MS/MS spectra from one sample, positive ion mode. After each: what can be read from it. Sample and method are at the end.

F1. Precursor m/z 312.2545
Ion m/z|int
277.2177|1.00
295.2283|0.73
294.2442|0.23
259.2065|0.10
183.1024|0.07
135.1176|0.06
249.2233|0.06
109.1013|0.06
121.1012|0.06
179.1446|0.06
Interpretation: Composition C18H34NO3+; not identified further. Confidence 1.00. Elutes at 3.6 min.
Annotated peaks: 295.2283 C18H31O3+ (NH3 lost) | 294.2442 C18H32NO2+ (H2O lost) | 277.2177 C18H29O2+ (H2O + NH3 lost) | 259.2065 C18H27O+ (2 H2O + NH3 lost) | 249.2233 C17H29O+ (CH5NO2 lost) | 183.1024 C10H15O3+ | 179.1446 C12H19O+ | 135.1176 C10H15+ | 121.1012 C9H13+ | 109.1013 C8H13+

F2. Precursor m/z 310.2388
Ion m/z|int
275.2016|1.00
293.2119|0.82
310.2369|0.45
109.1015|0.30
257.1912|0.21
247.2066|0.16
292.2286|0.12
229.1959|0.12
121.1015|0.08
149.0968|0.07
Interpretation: Composition C18H32NO3+; not identified further. Confidence 0.99. Elutes at 3.1 min.
Annotated peaks: 310.2369 C18H32NO3+ (precursor) | 293.2119 C18H29O3+ (NH3 lost) | 292.2286 C18H30NO2+ (H2O lost) | 275.2016 C18H27O2+ (H2O + NH3 lost) | 257.1912 C18H25O+ (2 H2O + NH3 lost) | 247.2066 C17H27O+ (CH5NO2 lost) | 229.1959 C17H25+ (CH7NO3 lost) | 149.0968 C10H13O+ | 121.1015 C9H13+ | 109.1015 C8H13+

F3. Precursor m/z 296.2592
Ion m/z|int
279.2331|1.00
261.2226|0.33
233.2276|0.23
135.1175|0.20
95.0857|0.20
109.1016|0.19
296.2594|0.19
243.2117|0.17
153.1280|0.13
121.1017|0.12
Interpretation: Composition C18H34NO2+; not identified further. Confidence 0.98. Elutes at 3.4 min.
Annotated peaks: 296.2594 C18H34NO2+ (precursor) | 279.2331 C18H31O2+ (NH3 lost) | 261.2226 C18H29O+ (H2O + NH3 lost) | 243.2117 C18H27+ (2 H2O + NH3 lost) | 233.2276 C17H29+ (CH5NO2 lost) | 153.1280 C10H17O+ | 135.1175 C10H15+ | 121.1017 C9H13+ | 109.1016 C8H13+ | 95.0857 C7H11+

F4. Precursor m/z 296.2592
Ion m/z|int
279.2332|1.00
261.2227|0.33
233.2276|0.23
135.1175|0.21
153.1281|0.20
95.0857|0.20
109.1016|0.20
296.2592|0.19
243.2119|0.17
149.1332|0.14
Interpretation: Composition C18H34NO2+; not identified further. Confidence 0.99. Elutes at 3.5 min.
Annotated peaks: 296.2592 C18H34NO2+ (precursor) | 279.2332 C18H31O2+ (NH3 lost) | 261.2227 C18H29O+ (H2O + NH3 lost) | 243.2119 C18H27+ (2 H2O + NH3 lost) | 233.2276 C17H29+ (CH5NO2 lost) | 153.1281 C10H17O+ | 149.1332 C11H17+ | 135.1175 C10H15+ | 109.1016 C8H13+ | 95.0857 C7H11+

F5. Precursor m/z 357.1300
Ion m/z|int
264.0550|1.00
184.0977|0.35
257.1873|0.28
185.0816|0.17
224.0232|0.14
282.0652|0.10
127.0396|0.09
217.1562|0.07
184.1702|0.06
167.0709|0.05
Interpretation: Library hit: topiramate; C12H21NO8S; [M+NH4]+; CC1(C)OC2COC3(COS(N)(=O)=O)OC(C)(C)OC3C2O1. Isomers are not excluded. Elutes at 3.0 min.
Annotated peaks: 282.0652 C9H16NO7S+ (C3H9NO lost) | 264.0550 C9H14NO6S+ (C3H11NO2 lost) | 224.0232 C6H10NO6S+ | 185.0816 C9H13O4+ | 184.0977 C9H14NO3+ | 167.0709 C9H11O3+ | 127.0396 C6H7O3+

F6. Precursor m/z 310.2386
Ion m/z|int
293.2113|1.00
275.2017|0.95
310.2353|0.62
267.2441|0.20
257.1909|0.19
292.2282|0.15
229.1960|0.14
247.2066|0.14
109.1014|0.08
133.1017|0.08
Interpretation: Composition C18H32NO3+; not identified further. Confidence 0.99. Elutes at 3.2 min.
Structure candidates for C18H28O3 [M+NH4]+, most likely first: 11% FA 18:4+1O, CCC=CCC1C(=O)C=CC1CCCCCCCC(=O)O | 89% not listed
Annotated peaks: 310.2353 C18H32NO3+ (precursor) | 293.2113 C18H29O3+ (NH3 lost) | 292.2282 C18H30NO2+ (H2O lost) | 275.2017 C18H27O2+ (H2O + NH3 lost) | 257.1909 C18H25O+ (2 H2O + NH3 lost) | 247.2066 C17H27O+ (CH5NO2 lost) | 229.1960 C17H25+ (CH7NO3 lost) | 133.1017 C10H13+ | 109.1014 C8H13+

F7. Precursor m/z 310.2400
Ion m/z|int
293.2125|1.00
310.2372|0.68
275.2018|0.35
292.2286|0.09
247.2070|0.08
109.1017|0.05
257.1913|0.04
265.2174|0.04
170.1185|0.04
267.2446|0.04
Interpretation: Composition C18H32NO3+; not identified further. Confidence 0.99. Elutes at 3.7 min.
Structure candidates for C18H28O3 [M+NH4]+, most likely first: 11% FA 18:4+1O, CCC=CCC1C(=O)C=CC1CCCCCCCC(=O)O | 89% not listed
Annotated peaks: 310.2372 C18H32NO3+ (precursor) | 293.2125 C18H29O3+ (NH3 lost) | 292.2286 C18H30NO2+ (H2O lost) | 275.2018 C18H27O2+ (H2O + NH3 lost) | 265.2174 C17H29O2+ (CH3NO lost) | 257.1913 C18H25O+ (2 H2O + NH3 lost) | 247.2070 C17H27O+ (CH5NO2 lost) | 109.1017 C8H13+

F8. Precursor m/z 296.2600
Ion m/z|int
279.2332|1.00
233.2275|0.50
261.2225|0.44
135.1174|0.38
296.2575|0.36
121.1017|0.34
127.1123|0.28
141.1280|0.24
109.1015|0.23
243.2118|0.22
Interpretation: Composition C18H34NO2+; not identified further. Confidence 1.00. Elutes at 4.0 min.
Annotated peaks: 296.2575 C18H34NO2+ (precursor) | 279.2332 C18H31O2+ (NH3 lost) | 261.2225 C18H29O+ (H2O + NH3 lost) | 243.2118 C18H27+ (2 H2O + NH3 lost) | 233.2275 C17H29+ (CH5NO2 lost) | 141.1280 C9H17O+ | 135.1174 C10H15+ | 127.1123 C8H15O+ | 121.1017 C9H13+ | 109.1015 C8H13+

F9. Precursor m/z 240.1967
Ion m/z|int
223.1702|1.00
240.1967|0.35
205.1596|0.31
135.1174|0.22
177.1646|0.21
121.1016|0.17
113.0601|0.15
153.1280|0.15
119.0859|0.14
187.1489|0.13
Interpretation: Composition C14H26NO2+; not identified further. Confidence 0.96. Elutes at 3.4 min.
Annotated peaks: 240.1967 C14H26NO2+ (precursor) | 223.1702 C14H23O2+ (NH3 lost) | 205.1596 C14H21O+ (H2O + NH3 lost) | 187.1489 C14H19+ (2 H2O + NH3 lost) | 177.1646 C13H21+ (CH5NO2 lost) | 153.1280 C10H17O+ (C4H9NO lost) | 135.1174 C10H15+ | 121.1016 C9H13+ | 119.0859 C9H11+ | 113.0601 C6H9O2+

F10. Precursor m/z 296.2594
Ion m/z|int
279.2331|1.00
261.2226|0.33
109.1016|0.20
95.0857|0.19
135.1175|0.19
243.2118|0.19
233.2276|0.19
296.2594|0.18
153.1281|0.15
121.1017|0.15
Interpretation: Composition C18H34NO2+; not identified further. Confidence 1.00. Elutes at 3.2 min.
Annotated peaks: 296.2594 C18H34NO2+ (precursor) | 279.2331 C18H31O2+ (NH3 lost) | 261.2226 C18H29O+ (H2O + NH3 lost) | 243.2118 C18H27+ (2 H2O + NH3 lost) | 233.2276 C17H29+ (CH5NO2 lost) | 153.1281 C10H17O+ | 135.1175 C10H15+ | 121.1017 C9H13+ | 109.1016 C8H13+ | 95.0857 C7H11+

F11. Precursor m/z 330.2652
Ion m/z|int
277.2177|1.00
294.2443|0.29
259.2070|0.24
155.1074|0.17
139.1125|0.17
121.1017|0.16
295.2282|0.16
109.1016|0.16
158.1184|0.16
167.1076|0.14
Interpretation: Composition C18H36NO4+; not identified further. Confidence 1.00. Elutes at 3.6 min.
Annotated peaks: 295.2282 C18H31O3+ (H2O + NH3 lost) | 294.2443 C18H32NO2+ (2 H2O lost) | 277.2177 C18H29O2+ (2 H2O + NH3 lost) | 259.2070 C18H27O+ (H9NO3 lost) | 167.1076 C10H15O2+ | 158.1184 C8H16NO2+ | 155.1074 C9H15O2+ | 139.1125 C9H15O+ | 121.1017 C9H13+ | 109.1016 C8H13+

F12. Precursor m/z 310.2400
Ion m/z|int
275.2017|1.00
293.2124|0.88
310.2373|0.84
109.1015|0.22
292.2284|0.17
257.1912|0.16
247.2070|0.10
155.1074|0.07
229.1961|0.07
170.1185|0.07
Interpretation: Composition C18H32NO3+; not identified further. Confidence 0.99. Elutes at 3.0 min.
Structure candidates for C18H28O3 [M+NH4]+, most likely first: 11% FA 18:4+1O, CCC=CCC1C(=O)C=CC1CCCCCCCC(=O)O | 89% not listed
Annotated peaks: 310.2373 C18H32NO3+ (precursor) | 293.2124 C18H29O3+ (NH3 lost) | 292.2284 C18H30NO2+ (H2O lost) | 275.2017 C18H27O2+ (H2O + NH3 lost) | 257.1912 C18H25O+ (2 H2O + NH3 lost) | 247.2070 C17H27O+ (CH5NO2 lost) | 229.1961 C17H25+ (CH7NO3 lost) | 170.1185 C9H16NO2+ | 155.1074 C9H15O2+ | 109.1015 C8H13+

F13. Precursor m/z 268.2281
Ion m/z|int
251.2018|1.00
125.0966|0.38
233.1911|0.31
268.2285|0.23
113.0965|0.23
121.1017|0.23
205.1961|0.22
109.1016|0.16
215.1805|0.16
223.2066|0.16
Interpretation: Composition C16H30NO2+; not identified further. Confidence 0.99. Elutes at 4.5 min.
Annotated peaks: 268.2285 C16H30NO2+ (precursor) | 251.2018 C16H27O2+ (NH3 lost) | 233.1911 C16H25O+ (H2O + NH3 lost) | 223.2066 C15H27O+ (CH3NO lost) | 215.1805 C16H23+ (2 H2O + NH3 lost) | 205.1961 C15H25+ (CH5NO2 lost) | 125.0966 C8H13O+ | 121.1017 C9H13+ | 113.0965 C7H13O+ | 109.1016 C8H13+

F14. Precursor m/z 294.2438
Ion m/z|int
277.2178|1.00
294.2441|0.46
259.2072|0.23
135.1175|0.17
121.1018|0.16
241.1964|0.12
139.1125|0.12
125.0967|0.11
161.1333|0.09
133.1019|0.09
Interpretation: Composition C18H32NO2+; not identified further. Confidence 1.00. Elutes at 3.1 min.
Annotated peaks: 294.2441 C18H32NO2+ (precursor) | 277.2178 C18H29O2+ (NH3 lost) | 259.2072 C18H27O+ (H2O + NH3 lost) | 241.1964 C18H25+ (2 H2O + NH3 lost) | 161.1333 C12H17+ | 139.1125 C9H15O+ | 135.1175 C10H15+ | 133.1019 C10H13+ | 125.0967 C8H13O+ | 121.1018 C9H13+

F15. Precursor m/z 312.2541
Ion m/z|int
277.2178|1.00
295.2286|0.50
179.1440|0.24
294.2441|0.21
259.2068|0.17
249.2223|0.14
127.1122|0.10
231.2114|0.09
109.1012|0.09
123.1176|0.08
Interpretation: Composition C18H34NO3+; not identified further. Confidence 1.00. Elutes at 4.0 min.
Annotated peaks: 295.2286 C18H31O3+ (NH3 lost) | 294.2441 C18H32NO2+ (H2O lost) | 277.2178 C18H29O2+ (H2O + NH3 lost) | 259.2068 C18H27O+ (2 H2O + NH3 lost) | 249.2223 C17H29O+ (CH5NO2 lost) | 231.2114 C17H27+ (CH7NO3 lost) | 179.1440 C12H19O+ | 127.1122 C8H15O+ | 123.1176 C9H15+ | 109.1012 C8H13+

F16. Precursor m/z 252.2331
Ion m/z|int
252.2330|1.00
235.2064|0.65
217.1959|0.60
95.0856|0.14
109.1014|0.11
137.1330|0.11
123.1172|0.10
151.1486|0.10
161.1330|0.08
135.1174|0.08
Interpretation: Composition C16H30NO+; not identified further. Class: Fatty Acyls. Confidence 0.98. Elutes at 4.5 min.
Annotated peaks: 252.2330 C16H30NO+ (precursor) | 235.2064 C16H27O+ (NH3 lost) | 217.1959 C16H25+ (H2O + NH3 lost) | 151.1486 C11H19+ | 137.1330 C10H17+ | 135.1174 C10H15+ | 123.1172 C9H15+ | 109.1014 C8H13+ | 95.0856 C7H11+

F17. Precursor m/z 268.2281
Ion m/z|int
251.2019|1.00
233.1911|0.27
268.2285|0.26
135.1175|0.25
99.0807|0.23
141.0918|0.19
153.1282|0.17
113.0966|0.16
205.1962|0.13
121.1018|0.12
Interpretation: Composition C16H30NO2+; not identified further. Confidence 0.99. Elutes at 4.4 min.
Annotated peaks: 268.2285 C16H30NO2+ (precursor) | 251.2019 C16H27O2+ (NH3 lost) | 233.1911 C16H25O+ (H2O + NH3 lost) | 205.1962 C15H25+ (CH5NO2 lost) | 153.1282 C10H17O+ | 141.0918 C8H13O2+ | 135.1175 C10H15+ | 121.1018 C9H13+ | 113.0966 C7H13O+ | 99.0807 C6H11O+

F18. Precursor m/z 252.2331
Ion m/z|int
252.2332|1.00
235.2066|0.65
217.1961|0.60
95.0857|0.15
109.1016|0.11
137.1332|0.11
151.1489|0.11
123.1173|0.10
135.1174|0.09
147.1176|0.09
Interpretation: Composition C16H30NO+; not identified further. Confidence 0.98. Elutes at 4.3 min.
Annotated peaks: 252.2332 C16H30NO+ (precursor) | 235.2066 C16H27O+ (NH3 lost) | 217.1961 C16H25+ (H2O + NH3 lost) | 151.1489 C11H19+ | 137.1332 C10H17+ | 135.1174 C10H15+ | 123.1173 C9H15+ | 109.1016 C8H13+ | 95.0857 C7H11+

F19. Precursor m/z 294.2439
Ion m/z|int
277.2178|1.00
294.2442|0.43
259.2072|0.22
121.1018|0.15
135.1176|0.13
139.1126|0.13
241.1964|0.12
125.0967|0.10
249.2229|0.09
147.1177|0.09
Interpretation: Composition C18H32NO2+; not identified further. Confidence 1.00. Elutes at 3.0 min.
Annotated peaks: 294.2442 C18H32NO2+ (precursor) | 277.2178 C18H29O2+ (NH3 lost) | 259.2072 C18H27O+ (H2O + NH3 lost) | 249.2229 C17H29O+ (CH3NO lost) | 241.1964 C18H25+ (2 H2O + NH3 lost) | 147.1177 C11H15+ | 139.1126 C9H15O+ | 135.1176 C10H15+ | 125.0967 C8H13O+ | 121.1018 C9H13+

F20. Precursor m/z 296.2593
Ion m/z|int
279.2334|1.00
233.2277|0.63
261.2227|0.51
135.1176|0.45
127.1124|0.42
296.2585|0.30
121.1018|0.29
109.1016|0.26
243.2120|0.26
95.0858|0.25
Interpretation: Composition C18H34NO2+; not identified further. Confidence 1.00. Elutes at 3.8 min.
Annotated peaks: 296.2585 C18H34NO2+ (precursor) | 279.2334 C18H31O2+ (NH3 lost) | 261.2227 C18H29O+ (H2O + NH3 lost) | 243.2120 C18H27+ (2 H2O + NH3 lost) | 233.2277 C17H29+ (CH5NO2 lost) | 135.1176 C10H15+ | 127.1124 C8H15O+ | 121.1018 C9H13+ | 109.1016 C8H13+ | 95.0858 C7H11+

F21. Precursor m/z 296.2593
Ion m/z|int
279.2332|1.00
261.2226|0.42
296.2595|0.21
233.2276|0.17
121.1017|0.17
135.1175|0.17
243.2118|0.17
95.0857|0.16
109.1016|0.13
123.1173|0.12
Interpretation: Composition C18H34NO2+; not identified further. Confidence 0.99. Elutes at 4.7 min.
Annotated peaks: 296.2595 C18H34NO2+ (precursor) | 279.2332 C18H31O2+ (NH3 lost) | 261.2226 C18H29O+ (H2O + NH3 lost) | 243.2118 C18H27+ (2 H2O + NH3 lost) | 233.2276 C17H29+ (CH5NO2 lost) | 135.1175 C10H15+ | 123.1173 C9H15+ | 121.1017 C9H13+ | 109.1016 C8H13+ | 95.0857 C7H11+

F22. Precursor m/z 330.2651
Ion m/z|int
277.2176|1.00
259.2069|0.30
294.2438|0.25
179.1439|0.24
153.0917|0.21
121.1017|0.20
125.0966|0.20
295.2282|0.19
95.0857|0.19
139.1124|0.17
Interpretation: Composition C18H36NO4+; not identified further. Confidence 0.96. Elutes at 3.8 min.
Annotated peaks: 295.2282 C18H31O3+ (H2O + NH3 lost) | 294.2438 C18H32NO2+ (2 H2O lost) | 277.2176 C18H29O2+ (2 H2O + NH3 lost) | 259.2069 C18H27O+ (H9NO3 lost) | 179.1439 C12H19O+ | 153.0917 C9H13O2+ | 139.1124 C9H15O+ | 125.0966 C8H13O+ | 121.1017 C9H13+ | 95.0857 C7H11+

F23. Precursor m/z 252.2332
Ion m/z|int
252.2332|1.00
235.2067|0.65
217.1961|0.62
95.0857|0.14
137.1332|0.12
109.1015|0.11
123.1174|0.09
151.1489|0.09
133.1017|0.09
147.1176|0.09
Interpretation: Composition C16H30NO+; not identified further. Class: Fatty Acyls. Confidence 0.98. Elutes at 4.6 min.
Annotated peaks: 252.2332 C16H30NO+ (precursor) | 235.2067 C16H27O+ (NH3 lost) | 217.1961 C16H25+ (H2O + NH3 lost) | 151.1489 C11H19+ | 137.1332 C10H17+ | 133.1017 C10H13+ | 123.1174 C9H15+ | 109.1015 C8H13+ | 95.0857 C7H11+

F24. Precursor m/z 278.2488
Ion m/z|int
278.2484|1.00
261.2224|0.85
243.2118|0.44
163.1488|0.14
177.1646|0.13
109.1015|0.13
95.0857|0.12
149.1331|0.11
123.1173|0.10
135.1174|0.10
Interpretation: Composition C18H32NO+; not identified further. Confidence 0.98. Elutes at 3.7 min.
Annotated peaks: 278.2484 C18H32NO+ (precursor) | 261.2224 C18H29O+ (NH3 lost) | 243.2118 C18H27+ (H2O + NH3 lost) | 177.1646 C13H21+ | 163.1488 C12H19+ | 149.1331 C11H17+ | 135.1174 C10H15+ | 123.1173 C9H15+ | 109.1015 C8H13+ | 95.0857 C7H11+

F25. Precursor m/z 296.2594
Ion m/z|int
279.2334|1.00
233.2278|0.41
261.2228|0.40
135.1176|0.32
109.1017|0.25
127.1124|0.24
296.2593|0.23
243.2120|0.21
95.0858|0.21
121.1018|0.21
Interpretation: Composition C18H34NO2+; not identified further. Confidence 1.00. Elutes at 3.6 min.
Annotated peaks: 296.2593 C18H34NO2+ (precursor) | 279.2334 C18H31O2+ (NH3 lost) | 261.2228 C18H29O+ (H2O + NH3 lost) | 243.2120 C18H27+ (2 H2O + NH3 lost) | 233.2278 C17H29+ (CH5NO2 lost) | 135.1176 C10H15+ | 127.1124 C8H15O+ | 121.1018 C9H13+ | 109.1017 C8H13+ | 95.0858 C7H11+

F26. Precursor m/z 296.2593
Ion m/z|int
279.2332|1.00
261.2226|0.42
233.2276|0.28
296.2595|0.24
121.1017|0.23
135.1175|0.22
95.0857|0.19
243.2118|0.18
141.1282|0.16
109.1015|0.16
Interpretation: Composition C18H34NO2+; not identified further. Confidence 0.99. Elutes at 4.6 min.
Annotated peaks: 296.2595 C18H34NO2+ (precursor) | 279.2332 C18H31O2+ (NH3 lost) | 261.2226 C18H29O+ (H2O + NH3 lost) | 243.2118 C18H27+ (2 H2O + NH3 lost) | 233.2276 C17H29+ (CH5NO2 lost) | 141.1282 C9H17O+ | 135.1175 C10H15+ | 121.1017 C9H13+ | 109.1015 C8H13+ | 95.0857 C7H11+

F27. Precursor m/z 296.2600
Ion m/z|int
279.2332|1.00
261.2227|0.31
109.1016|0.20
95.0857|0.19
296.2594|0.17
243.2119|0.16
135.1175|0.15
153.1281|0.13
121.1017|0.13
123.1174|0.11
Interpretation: Composition C18H34NO2+; not identified further. Class: Fatty Acyls. Confidence 1.00. Elutes at 3.1 min.
Annotated peaks: 296.2594 C18H34NO2+ (precursor) | 279.2332 C18H31O2+ (NH3 lost) | 261.2227 C18H29O+ (H2O + NH3 lost) | 243.2119 C18H27+ (2 H2O + NH3 lost) | 153.1281 C10H17O+ | 135.1175 C10H15+ | 123.1174 C9H15+ | 121.1017 C9H13+ | 109.1016 C8H13+ | 95.0857 C7H11+

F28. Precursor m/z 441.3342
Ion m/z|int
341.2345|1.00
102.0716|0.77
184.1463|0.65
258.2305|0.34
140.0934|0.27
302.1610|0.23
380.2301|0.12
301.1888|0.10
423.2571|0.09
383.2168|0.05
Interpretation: Unknown. Elutes at 3.0 min.

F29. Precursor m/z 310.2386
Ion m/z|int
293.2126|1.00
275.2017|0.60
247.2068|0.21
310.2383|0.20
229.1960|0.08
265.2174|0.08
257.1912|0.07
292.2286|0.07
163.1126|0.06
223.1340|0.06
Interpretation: Composition C18H32NO3+; not identified further. Confidence 1.00. Elutes at 4.2 min.
Annotated peaks: 310.2383 C18H32NO3+ (precursor) | 293.2126 C18H29O3+ (NH3 lost) | 292.2286 C18H30NO2+ (H2O lost) | 275.2017 C18H27O2+ (H2O + NH3 lost) | 265.2174 C17H29O2+ (CH3NO lost) | 257.1912 C18H25O+ (2 H2O + NH3 lost) | 247.2068 C17H27O+ (CH5NO2 lost) | 229.1960 C17H25+ (CH7NO3 lost) | 223.1340 C13H19O3+ (C5H13N lost) | 163.1126 C11H15O+

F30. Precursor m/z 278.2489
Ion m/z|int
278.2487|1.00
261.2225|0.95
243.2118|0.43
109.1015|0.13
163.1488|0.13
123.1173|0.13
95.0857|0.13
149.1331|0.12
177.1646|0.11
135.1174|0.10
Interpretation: Composition C18H32NO+; not identified further. Confidence 0.98. Elutes at 3.3 min.
Annotated peaks: 278.2487 C18H32NO+ (precursor) | 261.2225 C18H29O+ (NH3 lost) | 243.2118 C18H27+ (H2O + NH3 lost) | 177.1646 C13H21+ | 163.1488 C12H19+ | 149.1331 C11H17+ | 135.1174 C10H15+ | 123.1173 C9H15+ | 109.1015 C8H13+ | 95.0857 C7H11+

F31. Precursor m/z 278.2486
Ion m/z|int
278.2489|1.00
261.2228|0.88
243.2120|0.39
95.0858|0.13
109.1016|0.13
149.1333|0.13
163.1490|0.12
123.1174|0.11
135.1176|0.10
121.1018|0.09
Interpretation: Composition C18H32NO+; not identified further. Confidence 0.98. Elutes at 3.2 min.
Annotated peaks: 278.2489 C18H32NO+ (precursor) | 261.2228 C18H29O+ (NH3 lost) | 243.2120 C18H27+ (H2O + NH3 lost) | 163.1490 C12H19+ | 149.1333 C11H17+ | 135.1176 C10H15+ | 123.1174 C9H15+ | 121.1018 C9H13+ | 109.1016 C8H13+ | 95.0858 C7H11+

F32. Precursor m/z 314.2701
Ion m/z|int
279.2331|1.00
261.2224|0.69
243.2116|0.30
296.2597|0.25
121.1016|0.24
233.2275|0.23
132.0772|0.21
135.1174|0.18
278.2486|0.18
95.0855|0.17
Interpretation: Composition C18H36NO3+; not identified further. Confidence 1.00. Elutes at 4.6 min.
Annotated peaks: 296.2597 C18H34NO2+ (H2O lost) | 279.2331 C18H31O2+ (H2O + NH3 lost) | 278.2486 C18H32NO+ (2 H2O lost) | 261.2224 C18H29O+ (2 H2O + NH3 lost) | 243.2116 C18H27+ (H9NO3 lost) | 233.2275 C17H29+ (CH7NO3 lost) | 135.1174 C10H15+ | 121.1016 C9H13+ | 95.0855 C7H11+

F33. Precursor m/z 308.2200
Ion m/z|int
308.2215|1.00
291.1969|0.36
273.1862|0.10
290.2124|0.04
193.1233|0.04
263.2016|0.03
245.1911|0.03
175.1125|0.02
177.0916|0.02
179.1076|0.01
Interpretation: Composition C18H30NO3+; not identified further. Confidence 0.96. Elutes at 3.2 min.
Annotated peaks: 308.2215 C18H30NO3+ (precursor) | 291.1969 C18H27O3+ (NH3 lost) | 290.2124 C18H28NO2+ (H2O lost) | 273.1862 C18H25O2+ (H2O + NH3 lost) | 263.2016 C17H27O2+ (CH3NO lost) | 245.1911 C17H25O+ (CH5NO2 lost) | 193.1233 C12H17O2+ | 179.1076 C11H15O2+ | 177.0916 C11H13O2+ | 175.1125 C12H15O+

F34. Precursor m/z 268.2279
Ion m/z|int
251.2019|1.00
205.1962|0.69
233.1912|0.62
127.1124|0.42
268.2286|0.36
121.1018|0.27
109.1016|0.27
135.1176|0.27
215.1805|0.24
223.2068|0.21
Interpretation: Composition C16H30NO2+; not identified further. Confidence 0.99. Elutes at 4.7 min.
Annotated peaks: 268.2286 C16H30NO2+ (precursor) | 251.2019 C16H27O2+ (NH3 lost) | 233.1912 C16H25O+ (H2O + NH3 lost) | 223.2068 C15H27O+ (CH3NO lost) | 215.1805 C16H23+ (2 H2O + NH3 lost) | 205.1962 C15H25+ (CH5NO2 lost) | 135.1176 C10H15+ | 127.1124 C8H15O+ | 121.1018 C9H13+ | 109.1016 C8H13+

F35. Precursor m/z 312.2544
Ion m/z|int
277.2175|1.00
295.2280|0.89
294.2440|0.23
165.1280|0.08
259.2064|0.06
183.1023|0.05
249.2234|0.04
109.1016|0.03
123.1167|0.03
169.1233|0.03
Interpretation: Composition C18H34NO3+; not identified further. Confidence 1.00. Elutes at 3.8 min.
Annotated peaks: 295.2280 C18H31O3+ (NH3 lost) | 294.2440 C18H32NO2+ (H2O lost) | 277.2175 C18H29O2+ (H2O + NH3 lost) | 259.2064 C18H27O+ (2 H2O + NH3 lost) | 183.1023 C10H15O3+ | 165.1280 C11H17O+

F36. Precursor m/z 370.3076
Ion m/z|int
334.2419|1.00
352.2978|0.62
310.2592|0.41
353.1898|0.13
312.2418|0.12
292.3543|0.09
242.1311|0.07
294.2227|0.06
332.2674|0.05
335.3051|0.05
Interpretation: No annotation. Elutes at 3.5 min.

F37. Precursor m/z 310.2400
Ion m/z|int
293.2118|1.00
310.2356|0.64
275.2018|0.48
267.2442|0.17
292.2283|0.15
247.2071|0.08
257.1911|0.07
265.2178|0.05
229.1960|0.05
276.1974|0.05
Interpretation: Composition C18H32NO3+; not identified further. Confidence 0.99. Elutes at 3.5 min.
Structure candidates for C18H28O3 [M+NH4]+, most likely first: 11% FA 18:4+1O, CCC=CCC1C(=O)C=CC1CCCCCCCC(=O)O | 89% not listed
Annotated peaks: 310.2356 C18H32NO3+ (precursor) | 293.2118 C18H29O3+ (NH3 lost) | 292.2283 C18H30NO2+ (H2O lost) | 276.1974 C17H26NO2+ (CH6O lost) | 275.2018 C18H27O2+ (H2O + NH3 lost) | 265.2178 C17H29O2+ (CH3NO lost) | 257.1911 C18H25O+ (2 H2O + NH3 lost) | 247.2071 C17H27O+ (CH5NO2 lost) | 229.1960 C17H25+ (CH7NO3 lost)

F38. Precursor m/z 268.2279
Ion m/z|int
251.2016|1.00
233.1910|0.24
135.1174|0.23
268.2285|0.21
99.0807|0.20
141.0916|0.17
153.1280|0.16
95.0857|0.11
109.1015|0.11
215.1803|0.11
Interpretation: Composition C16H30NO2+; not identified further. Confidence 0.99. Elutes at 4.2 min.
Annotated peaks: 268.2285 C16H30NO2+ (precursor) | 251.2016 C16H27O2+ (NH3 lost) | 233.1910 C16H25O+ (H2O + NH3 lost) | 215.1803 C16H23+ (2 H2O + NH3 lost) | 153.1280 C10H17O+ | 141.0916 C8H13O2+ | 135.1174 C10H15+ | 109.1015 C8H13+ | 99.0807 C6H11O+ | 95.0857 C7H11+

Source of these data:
Acquired on: LTQ Velos ETD
Method: LC-MS/MS lipidomics, positive mode
Run type: pooled QC
Study: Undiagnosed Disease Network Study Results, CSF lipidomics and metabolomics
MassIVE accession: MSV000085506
